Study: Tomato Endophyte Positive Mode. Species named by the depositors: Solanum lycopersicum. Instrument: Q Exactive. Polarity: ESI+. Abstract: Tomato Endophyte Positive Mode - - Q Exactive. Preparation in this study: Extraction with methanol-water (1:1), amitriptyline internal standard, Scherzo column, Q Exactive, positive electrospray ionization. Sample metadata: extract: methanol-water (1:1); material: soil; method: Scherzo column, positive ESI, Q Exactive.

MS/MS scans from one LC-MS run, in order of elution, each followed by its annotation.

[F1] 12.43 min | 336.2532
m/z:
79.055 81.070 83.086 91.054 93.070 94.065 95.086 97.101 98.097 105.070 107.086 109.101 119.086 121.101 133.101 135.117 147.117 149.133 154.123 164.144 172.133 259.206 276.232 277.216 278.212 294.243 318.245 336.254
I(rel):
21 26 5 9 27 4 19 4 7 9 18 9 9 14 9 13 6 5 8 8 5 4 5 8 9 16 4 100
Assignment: The ion is C20H34NO3+.
Peak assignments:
  79.055: C6H7+
  81.070: C6H9+
  83.086: C6H11+
  91.054: C7H7+
  93.070: C7H9+
  94.065: C6H8N+
  95.086: C7H11+
  97.101: C7H13+
  98.097: C6H12N+
  105.070: C8H9+
  107.086: C8H11+
  109.101: C8H13+
  119.086: C9H11+
  121.101: C9H13+
  133.101: C10H13+
  135.117: C10H15+
  147.117: C11H15+
  149.133: C11H17+
  154.123: C9H16NO+
  164.144: C11H18N+
  172.133: C9H18NO2+
  259.206: C18H27O+
  276.232: C18H30NO+
  277.216: C18H29O2+
  278.212: C17H28NO2+
  294.243: C18H32NO2+
  318.245: C20H32NO2+
  336.254: precursor

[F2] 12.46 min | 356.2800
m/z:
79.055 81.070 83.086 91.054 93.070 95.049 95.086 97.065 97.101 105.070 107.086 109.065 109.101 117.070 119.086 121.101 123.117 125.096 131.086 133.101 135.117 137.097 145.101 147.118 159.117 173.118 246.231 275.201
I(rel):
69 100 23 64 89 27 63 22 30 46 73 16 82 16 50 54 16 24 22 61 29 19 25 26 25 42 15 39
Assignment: The ion is C20H38NO4+.
Peak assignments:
  79.055: C6H7+
  81.070: C6H9+
  83.086: C6H11+
  91.054: C7H7+
  93.070: C7H9+
  95.049: C6H7O+
  95.086: C7H11+
  97.065: C6H9O+
  97.101: C7H13+
  105.070: C8H9+
  107.086: C8H11+
  109.065: C7H9O+
  109.101: C8H13+
  117.070: C9H9+
  119.086: C9H11+
  121.101: C9H13+
  123.117: C9H15+
  125.096: C8H13O+
  131.086: C10H11+
  133.101: C10H13+
  135.117: C10H15+
  137.097: C9H13O+
  145.101: C11H13+
  147.118: C11H15+
  159.117: C12H15+
  173.118: C9H17O3+
  275.201: C18H27O2+

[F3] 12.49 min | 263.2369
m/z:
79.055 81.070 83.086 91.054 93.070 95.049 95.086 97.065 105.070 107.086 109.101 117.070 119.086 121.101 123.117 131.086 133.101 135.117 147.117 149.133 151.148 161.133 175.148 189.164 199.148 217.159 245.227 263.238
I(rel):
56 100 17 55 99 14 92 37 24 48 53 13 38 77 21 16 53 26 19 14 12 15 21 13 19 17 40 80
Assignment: The ion is C18H31O+. Class: Fatty Acyls.
Peak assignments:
  79.055: C6H7+
  81.070: C6H9+
  83.086: C6H11+
  91.054: C7H7+
  93.070: C7H9+
  95.049: C6H7O+
  95.086: C7H11+
  97.065: C6H9O+
  105.070: C8H9+
  107.086: C8H11+
  109.101: C8H13+
  117.070: C9H9+
  119.086: C9H11+
  121.101: C9H13+
  123.117: C9H15+
  131.086: C10H11+
  133.101: C10H13+
  135.117: C10H15+
  147.117: C11H15+
  149.133: C11H17+
  151.148: C11H19+
  161.133: C12H17+
  175.148: C13H19+
  189.164: C14H21+
  245.227: C18H29+
  263.238: precursor

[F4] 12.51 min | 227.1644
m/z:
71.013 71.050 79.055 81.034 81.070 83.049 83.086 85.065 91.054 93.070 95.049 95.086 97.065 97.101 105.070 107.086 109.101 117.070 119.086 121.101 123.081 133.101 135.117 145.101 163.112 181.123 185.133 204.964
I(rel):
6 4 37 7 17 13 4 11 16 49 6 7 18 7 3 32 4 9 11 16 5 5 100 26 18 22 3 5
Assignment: The ion is C13H23O3+.
Peak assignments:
  71.013: C3H3O2+
  71.050: C4H7O+
  79.055: C6H7+
  81.034: C5H5O+
  81.070: C6H9+
  83.049: C5H7O+
  85.065: C5H9O+
  91.054: C7H7+
  93.070: C7H9+
  95.049: C6H7O+
  95.086: C7H11+
  97.065: C6H9O+
  97.101: C7H13+
  107.086: C8H11+
  109.101: C8H13+
  117.070: C9H9+
  119.086: C9H11+
  121.101: C9H13+
  123.081: C8H11O+
  133.101: C10H13+
  135.117: C10H15+
  145.101: C11H13+
  163.112: C11H15O+
  181.123: C11H17O2+

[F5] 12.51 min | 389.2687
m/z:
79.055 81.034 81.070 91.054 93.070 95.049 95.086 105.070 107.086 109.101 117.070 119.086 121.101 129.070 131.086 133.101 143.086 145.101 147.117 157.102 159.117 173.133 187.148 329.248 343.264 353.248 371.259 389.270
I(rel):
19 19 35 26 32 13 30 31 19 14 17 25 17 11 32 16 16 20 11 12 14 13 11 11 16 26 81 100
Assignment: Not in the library, but it fragments like Bufalin (CC12CCC(O)CC1CCC1C2CCC2(C)C(c3ccc(=O)oc3)CCC12O) offset by +2.0157 = +H2. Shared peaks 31, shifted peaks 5. So [M+H]+ of C24H36O4. Suggests two more hydrogens (a reduced form). The link is tentative.
Peak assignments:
  79.055: C6H7+
  81.070: C6H9+
  91.054: C7H7+
  93.070: C7H9+
  95.086: C7H11+
  105.070: C8H9+
  107.086: C8H11+
  109.101: C8H13+
  117.070: C9H9+
  119.086: C9H11+
  121.101: C9H13+
  129.070: C10H9+
  131.086: C10H11+
  133.101: C10H13+
  143.086: C11H11+
  145.101: C11H13+
  147.117: C11H15+
  157.102: C12H13+
  159.117: C12H15+
  173.133: C13H17+
  187.148: C14H19+
  353.248: C24H33O2+
  371.259: C24H35O3+
  389.270: precursor

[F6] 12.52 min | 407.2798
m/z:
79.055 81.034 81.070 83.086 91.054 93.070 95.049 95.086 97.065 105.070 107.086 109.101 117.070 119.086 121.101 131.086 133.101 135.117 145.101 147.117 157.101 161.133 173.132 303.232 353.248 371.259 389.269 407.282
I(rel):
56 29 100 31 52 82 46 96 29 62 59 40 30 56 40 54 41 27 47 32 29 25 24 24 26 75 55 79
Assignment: The ion is C24H39O5+. Class: Steroids and steroid derivatives.
Peak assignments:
  79.055: C6H7+
  81.034: C5H5O+
  81.070: C6H9+
  83.086: C6H11+
  91.054: C7H7+
  93.070: C7H9+
  95.049: C6H7O+
  95.086: C7H11+
  97.065: C6H9O+
  105.070: C8H9+
  107.086: C8H11+
  109.101: C8H13+
  117.070: C9H9+
  119.086: C9H11+
  121.101: C9H13+
  131.086: C10H11+
  133.101: C10H13+
  135.117: C10H15+
  145.101: C11H13+
  147.117: C11H15+
  157.101: C12H13+
  161.133: C12H17+
  173.132: C13H17+
  303.232: C20H31O2+
  353.248: C24H33O2+
  371.259: C24H35O3+
  389.269: C24H37O4+
  407.282: precursor

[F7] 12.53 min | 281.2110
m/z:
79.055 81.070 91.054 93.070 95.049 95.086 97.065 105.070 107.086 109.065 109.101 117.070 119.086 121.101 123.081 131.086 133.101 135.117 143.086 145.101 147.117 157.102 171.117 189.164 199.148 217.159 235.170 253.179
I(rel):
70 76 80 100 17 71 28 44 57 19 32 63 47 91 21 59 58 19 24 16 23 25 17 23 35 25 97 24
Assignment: The ion is C17H29O3+.
Peak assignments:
  79.055: C6H7+
  81.070: C6H9+
  91.054: C7H7+
  93.070: C7H9+
  95.049: C6H7O+
  95.086: C7H11+
  97.065: C6H9O+
  105.070: C8H9+
  107.086: C8H11+
  109.065: C7H9O+
  109.101: C8H13+
  117.070: C9H9+
  119.086: C9H11+
  121.101: C9H13+
  123.081: C8H11O+
  131.086: C10H11+
  133.101: C10H13+
  135.117: C10H15+
  143.086: C11H11+
  145.101: C11H13+
  147.117: C11H15+
  189.164: C14H21+
  199.148: C15H19+
  217.159: C15H21O+
  235.170: C15H23O2+
  253.179: C15H25O3+

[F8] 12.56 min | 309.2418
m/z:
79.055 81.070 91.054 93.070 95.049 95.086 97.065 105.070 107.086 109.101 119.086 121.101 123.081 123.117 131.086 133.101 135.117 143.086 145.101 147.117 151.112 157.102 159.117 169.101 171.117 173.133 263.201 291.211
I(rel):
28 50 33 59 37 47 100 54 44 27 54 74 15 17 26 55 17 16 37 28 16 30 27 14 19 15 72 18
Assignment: The ion is C19H33O3+.
Peak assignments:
  79.055: C6H7+
  81.070: C6H9+
  91.054: C7H7+
  93.070: C7H9+
  95.049: C6H7O+
  95.086: C7H11+
  97.065: C6H9O+
  105.070: C8H9+
  107.086: C8H11+
  109.101: C8H13+
  119.086: C9H11+
  121.101: C9H13+
  123.081: C8H11O+
  123.117: C9H15+
  131.086: C10H11+
  133.101: C10H13+
  135.117: C10H15+
  143.086: C11H11+
  145.101: C11H13+
  147.117: C11H15+
  151.112: C10H15O+
  157.102: C12H13+
  159.117: C12H15+
  169.101: C13H13+
  263.201: C17H27O2+

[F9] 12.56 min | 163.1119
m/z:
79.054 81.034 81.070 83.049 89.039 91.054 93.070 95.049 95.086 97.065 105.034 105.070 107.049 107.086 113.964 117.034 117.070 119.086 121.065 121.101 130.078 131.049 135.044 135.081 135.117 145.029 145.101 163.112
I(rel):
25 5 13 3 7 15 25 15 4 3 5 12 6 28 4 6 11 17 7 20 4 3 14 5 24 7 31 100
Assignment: The ion is C11H15O+. Possibly an in-source product of F4.
Peak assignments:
  79.054: C6H7+
  81.034: C5H5O+
  81.070: C6H9+
  83.049: C5H7O+
  89.039: C7H5+
  91.054: C7H7+
  93.070: C7H9+
  95.049: C6H7O+
  95.086: C7H11+
  97.065: C6H9O+
  105.034: C7H5O+
  105.070: C8H9+
  107.049: C7H7O+
  107.086: C8H11+
  117.070: C9H9+
  119.086: C9H11+
  121.065: C8H9O+
  121.101: C9H13+
  130.078: C10H10+•
  135.081: C9H11O+
  135.117: C10H15+
  145.101: C11H13+
  163.112: precursor

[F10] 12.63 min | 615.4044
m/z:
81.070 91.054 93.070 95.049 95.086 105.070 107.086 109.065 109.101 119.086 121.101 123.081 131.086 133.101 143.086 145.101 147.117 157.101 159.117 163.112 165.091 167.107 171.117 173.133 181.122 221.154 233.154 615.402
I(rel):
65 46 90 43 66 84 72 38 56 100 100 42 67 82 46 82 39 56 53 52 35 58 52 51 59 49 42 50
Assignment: Ion C40H55O5+, likely [M+H]+ of C40H54O5; structure open. Class: Prenol lipids.
Peak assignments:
  81.070: C6H9+
  91.054: C7H7+
  93.070: C7H9+
  95.049: C6H7O+
  95.086: C7H11+
  105.070: C8H9+
  107.086: C8H11+
  109.065: C7H9O+
  109.101: C8H13+
  119.086: C9H11+
  121.101: C9H13+
  123.081: C8H11O+
  131.086: C10H11+
  133.101: C10H13+
  143.086: C11H11+
  145.101: C11H13+
  147.117: C11H15+
  157.101: C12H13+
  159.117: C12H15+
  163.112: C11H15O+
  165.091: C10H13O2+
  167.107: C10H15O2+
  171.117: C13H15+
  173.133: C13H17+
  181.122: C11H17O2+
  221.154: C14H21O2+
  233.154: C15H21O2+
  615.402: precursor

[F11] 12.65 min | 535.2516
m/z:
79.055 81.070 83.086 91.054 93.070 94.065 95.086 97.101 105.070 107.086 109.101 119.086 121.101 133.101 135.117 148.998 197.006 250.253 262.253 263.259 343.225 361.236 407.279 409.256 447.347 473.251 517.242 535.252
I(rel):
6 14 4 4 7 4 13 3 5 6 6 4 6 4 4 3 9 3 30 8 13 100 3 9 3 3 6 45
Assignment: Ion C26H40NaO10+, likely [M+Na]+ of C26H40O10; structure open.
Peak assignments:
  79.055: C6H7+
  81.070: C6H9+
  83.086: C6H11+
  93.070: C7H9+
  95.086: C7H11+
  105.070: C8H9+
  107.086: C8H11+
  109.101: C8H13+
  119.086: C9H11+
  121.101: C9H13+
  133.101: C10H13+
  197.006: C6H6NaO6+
  343.225: C20H32NaO3+
  361.236: C20H34NaO4+
  517.242: C26H38NaO9+
  535.252: precursor

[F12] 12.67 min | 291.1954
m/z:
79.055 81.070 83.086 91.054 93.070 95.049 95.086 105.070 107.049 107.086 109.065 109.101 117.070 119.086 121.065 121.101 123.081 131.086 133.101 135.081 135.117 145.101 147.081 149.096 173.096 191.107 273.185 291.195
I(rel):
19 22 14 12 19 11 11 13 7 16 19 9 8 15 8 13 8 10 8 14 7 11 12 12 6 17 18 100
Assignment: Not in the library, but it fragments like 8-[3-oxo-2-[(E)-pent-2-enyl]cyclopenten-1-yl]octanoic acid (CCC=CCC1=C(CCCCCCCC(=O)O)CCC1=O) offset by -2.0157 = -H2. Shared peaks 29, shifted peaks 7. That gives C18H26O3 ([M+H]+). Likely change: two fewer hydrogens (one more ring or double bond). Treat the relationship as a lead only.
Peak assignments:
  79.055: C6H7+
  81.070: C6H9+
  91.054: C7H7+
  93.070: C7H9+
  95.049: C6H7O+
  95.086: C7H11+
  105.070: C8H9+
  107.049: C7H7O+
  107.086: C8H11+
  109.065: C7H9O+
  109.101: C8H13+
  117.070: C9H9+
  119.086: C9H11+
  121.065: C8H9O+
  121.101: C9H13+
  123.081: C8H11O+
  131.086: C10H11+
  133.101: C10H13+
  135.081: C9H11O+
  135.117: C10H15+
  145.101: C11H13+
  147.081: C10H11O+
  149.096: C10H13O+
  173.096: C12H13O+
  273.185: C18H25O2+
  291.195: precursor

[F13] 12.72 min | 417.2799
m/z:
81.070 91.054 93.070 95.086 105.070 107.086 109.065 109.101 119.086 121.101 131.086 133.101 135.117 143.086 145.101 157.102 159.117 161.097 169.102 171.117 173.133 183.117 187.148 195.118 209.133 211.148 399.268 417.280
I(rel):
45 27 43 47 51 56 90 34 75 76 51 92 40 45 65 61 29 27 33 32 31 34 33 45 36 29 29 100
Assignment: Tentative composition C29H37O2+.
Peak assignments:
  81.070: C6H9+
  91.054: C7H7+
  93.070: C7H9+
  95.086: C7H11+
  105.070: C8H9+
  107.086: C8H11+
  109.065: C7H9O+
  109.101: C8H13+
  119.086: C9H11+
  121.101: C9H13+
  131.086: C10H11+
  133.101: C10H13+
  135.117: C10H15+
  143.086: C11H11+
  145.101: C11H13+
  157.102: C12H13+
  159.117: C12H15+
  161.097: C11H13O+
  169.102: C13H13+
  171.117: C13H15+
  173.133: C13H17+
  183.117: C14H15+
  187.148: C14H19+
  195.118: C15H15+
  209.133: C16H17+
  211.148: C16H19+
  399.268: C29H35O+
  417.280: precursor

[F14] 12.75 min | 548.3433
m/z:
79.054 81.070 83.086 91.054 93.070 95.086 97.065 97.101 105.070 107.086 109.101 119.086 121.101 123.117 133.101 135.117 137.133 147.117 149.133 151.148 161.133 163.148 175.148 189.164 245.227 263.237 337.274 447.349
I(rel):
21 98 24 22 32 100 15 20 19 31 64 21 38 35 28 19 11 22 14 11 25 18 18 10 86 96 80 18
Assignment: Ion C27H50NO10+, likely [M+NH4]+ of C27H46O10; structure open.
Peak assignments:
  79.054: C6H7+
  81.070: C6H9+
  83.086: C6H11+
  91.054: C7H7+
  93.070: C7H9+
  95.086: C7H11+
  97.065: C6H9O+
  97.101: C7H13+
  105.070: C8H9+
  107.086: C8H11+
  109.101: C8H13+
  119.086: C9H11+
  121.101: C9H13+
  123.117: C9H15+
  133.101: C10H13+
  135.117: C10H15+
  137.133: C10H17+
  147.117: C11H15+
  149.133: C11H17+
  151.148: C11H19+
  161.133: C12H17+
  163.148: C12H19+
  175.148: C13H19+
  189.164: C14H21+
  245.227: C18H29+
  263.237: C18H31O+
  337.274: C21H37O3+

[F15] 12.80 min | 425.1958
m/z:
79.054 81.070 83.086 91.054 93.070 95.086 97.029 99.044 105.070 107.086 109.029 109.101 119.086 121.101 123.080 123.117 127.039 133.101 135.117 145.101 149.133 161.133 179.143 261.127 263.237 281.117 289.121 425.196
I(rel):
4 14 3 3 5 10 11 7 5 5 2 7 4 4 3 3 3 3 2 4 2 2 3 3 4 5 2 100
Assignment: Tentative composition C25H29O6+.
Peak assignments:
  79.054: C6H7+
  81.070: C6H9+
  83.086: C6H11+
  91.054: C7H7+
  93.070: C7H9+
  95.086: C7H11+
  97.029: C5H5O2+
  99.044: C5H7O2+
  105.070: C8H9+
  107.086: C8H11+
  109.029: C6H5O2+
  109.101: C8H13+
  119.086: C9H11+
  121.101: C9H13+
  123.080: C8H11O+
  123.117: C9H15+
  127.039: C6H7O3+
  133.101: C10H13+
  135.117: C10H15+
  145.101: C11H13+
  149.133: C11H17+
  161.133: C12H17+
  179.143: C12H19O+
  261.127: C19H17O+
  281.117: C18H17O3+
  289.121: C20H17O2+
  425.196: precursor

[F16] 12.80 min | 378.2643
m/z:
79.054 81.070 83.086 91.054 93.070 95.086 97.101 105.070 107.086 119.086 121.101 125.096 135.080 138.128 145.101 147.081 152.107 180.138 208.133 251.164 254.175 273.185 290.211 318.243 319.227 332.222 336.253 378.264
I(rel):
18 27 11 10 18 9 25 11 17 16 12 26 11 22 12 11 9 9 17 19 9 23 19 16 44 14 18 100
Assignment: The ion is C22H36NO4+.
Peak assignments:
  79.054: C6H7+
  81.070: C6H9+
  83.086: C6H11+
  91.054: C7H7+
  93.070: C7H9+
  95.086: C7H11+
  97.101: C7H13+
  105.070: C8H9+
  107.086: C8H11+
  119.086: C9H11+
  121.101: C9H13+
  125.096: C8H13O+
  135.080: C9H11O+
  138.128: C9H16N+
  145.101: C11H13+
  147.081: C10H11O+
  152.107: C9H14NO+
  180.138: C11H18NO+
  208.133: C12H18NO2+
  251.164: C15H23O3+
  254.175: C14H24NO3+
  273.185: C18H25O2+
  290.211: C18H28NO2+
  318.243: C20H32NO2+
  319.227: C20H31O3+
  332.222: C20H30NO3+
  336.253: C20H34NO3+
  378.264: precursor

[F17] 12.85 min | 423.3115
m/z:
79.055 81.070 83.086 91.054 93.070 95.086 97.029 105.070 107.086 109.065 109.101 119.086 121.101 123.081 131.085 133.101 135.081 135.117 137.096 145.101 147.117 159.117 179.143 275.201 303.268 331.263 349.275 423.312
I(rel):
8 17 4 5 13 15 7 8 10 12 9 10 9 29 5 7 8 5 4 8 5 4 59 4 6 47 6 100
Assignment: Ion C25H43O5+, likely [M+H]+ of C25H42O5; structure open.
Structure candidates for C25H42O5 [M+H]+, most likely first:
  CCCCCc1oc(C=CCCCCCCCCC(=O)OCC(O)CO)c(C)c1C (in silico): 0.16
  not listed: 0.84
Peak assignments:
  79.055: C6H7+
  81.070: C6H9+
  83.086: C6H11+
  91.054: C7H7+
  93.070: C7H9+
  95.086: C7H11+
  97.029: C5H5O2+
  105.070: C8H9+
  107.086: C8H11+
  109.065: C7H9O+
  109.101: C8H13+
  119.086: C9H11+
  121.101: C9H13+
  123.081: C8H11O+
  131.085: C10H11+
  133.101: C10H13+
  135.081: C9H11O+
  135.117: C10H15+
  137.096: C9H13O+
  145.101: C11H13+
  147.117: C11H15+
  159.117: C12H15+
  179.143: C12H19O+
  275.201: C18H27O2+
  303.268: C21H35O+
  331.263: C22H35O2+
  349.275: C22H37O3+
  423.312: precursor

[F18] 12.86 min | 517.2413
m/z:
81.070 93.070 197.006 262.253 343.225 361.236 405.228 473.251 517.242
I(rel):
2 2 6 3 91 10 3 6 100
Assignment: Ion C26H38NaO9+, likely [M+Na]+ of C26H38O9; structure open.
Peak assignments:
  197.006: C6H6NaO6+
  343.225: C20H32NaO3+
  361.236: C20H34NaO4+
  473.251: C25H38NaO7+
  517.242: precursor

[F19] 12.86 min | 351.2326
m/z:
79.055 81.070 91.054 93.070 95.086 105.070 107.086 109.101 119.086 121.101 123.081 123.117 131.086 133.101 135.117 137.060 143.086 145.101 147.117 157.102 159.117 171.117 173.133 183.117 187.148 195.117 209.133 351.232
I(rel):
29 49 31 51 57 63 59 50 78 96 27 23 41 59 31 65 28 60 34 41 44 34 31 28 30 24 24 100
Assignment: The ion is C24H31O2+.
Peak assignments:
  79.055: C6H7+
  81.070: C6H9+
  91.054: C7H7+
  93.070: C7H9+
  95.086: C7H11+
  105.070: C8H9+
  107.086: C8H11+
  109.101: C8H13+
  119.086: C9H11+
  121.101: C9H13+
  123.081: C8H11O+
  123.117: C9H15+
  131.086: C10H11+
  133.101: C10H13+
  135.117: C10H15+
  137.060: C8H9O2+
  143.086: C11H11+
  145.101: C11H13+
  147.117: C11H15+
  157.102: C12H13+
  159.117: C12H15+
  171.117: C13H15+
  173.133: C13H17+
  183.117: C14H15+
  187.148: C14H19+
  195.117: C15H15+
  209.133: C16H17+
  351.232: precursor

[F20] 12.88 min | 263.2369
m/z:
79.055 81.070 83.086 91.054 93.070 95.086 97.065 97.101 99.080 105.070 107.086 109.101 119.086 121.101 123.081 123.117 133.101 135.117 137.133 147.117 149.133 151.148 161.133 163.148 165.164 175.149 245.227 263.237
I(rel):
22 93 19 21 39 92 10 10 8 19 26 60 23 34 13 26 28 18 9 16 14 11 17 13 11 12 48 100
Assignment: The ion is C18H31O+.
Peak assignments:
  79.055: C6H7+
  81.070: C6H9+
  83.086: C6H11+
  91.054: C7H7+
  93.070: C7H9+
  95.086: C7H11+
  97.065: C6H9O+
  97.101: C7H13+
  99.080: C6H11O+
  105.070: C8H9+
  107.086: C8H11+
  109.101: C8H13+
  119.086: C9H11+
  121.101: C9H13+
  123.081: C8H11O+
  123.117: C9H15+
  133.101: C10H13+
  135.117: C10H15+
  137.133: C10H17+
  147.117: C11H15+
  149.133: C11H17+
  151.148: C11H19+
  161.133: C12H17+
  163.148: C12H19+
  165.164: C12H21+
  175.149: C13H19+
  245.227: C18H29+
  263.237: precursor
